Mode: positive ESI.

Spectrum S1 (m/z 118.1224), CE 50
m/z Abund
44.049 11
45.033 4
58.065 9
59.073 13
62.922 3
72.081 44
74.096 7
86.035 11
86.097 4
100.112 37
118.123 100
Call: C6H15NO, [M+H]+: N,N-Diethylethanolamine or an isomer (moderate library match). CCN(CC)CCO. Elutes at 2.8 min.
Assigned peaks: 44.049 = C2H6N+ loss of C4H10O | 45.033 = C2H5O+ loss of C4H11N | 72.081 = C4H10N+ loss of C2H6O | 74.096 = C4H12N+ loss of C2H4O | 100.112 = C6H14N+ loss of H2O | 118.123 = precursor

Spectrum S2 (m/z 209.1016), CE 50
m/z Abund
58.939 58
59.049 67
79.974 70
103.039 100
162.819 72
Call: The ion is C8H17O6+. Elutes at 2.8 min.
Assigned peaks: 59.049 = C3H7O+ loss of C5H10O5 | 103.039 = C4H7O3+ loss of C4H10O3
Ranked candidates for C8H16O6 [M+H]+: [2-hydroxy-3-(2-hydroxypropoxymethoxy)propyl] formate, CC(O)COCOCC(O)COC=O 0.12 | 2-[2-(2-hydroxyethoxy)ethoxy]ethyl 2-hydroxyacetate, O=C(CO)OCCOCCOCCO 0.04 | none of these 0.84

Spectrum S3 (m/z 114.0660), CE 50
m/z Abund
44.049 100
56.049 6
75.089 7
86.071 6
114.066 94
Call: Ion C4H8N3O+, likely [M+H]+ of C4H7N3O; structure open. Elutes at 2.8 min.
Assigned peaks: 44.049 = C2H6N+ loss of C2H2N2O | 56.049 = C3H6N+ loss of CH2N2O | 86.071 = C3H8N3+ loss of CO | 114.066 = precursor
Ranked candidates for C4H7N3O [M+H]+: Creatinine, CN1CC(=O)NC1=N 0.30 | none of these 0.70

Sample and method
Instrument: Thermo Orbitrap Exploris 240
Run type: pooled QC
This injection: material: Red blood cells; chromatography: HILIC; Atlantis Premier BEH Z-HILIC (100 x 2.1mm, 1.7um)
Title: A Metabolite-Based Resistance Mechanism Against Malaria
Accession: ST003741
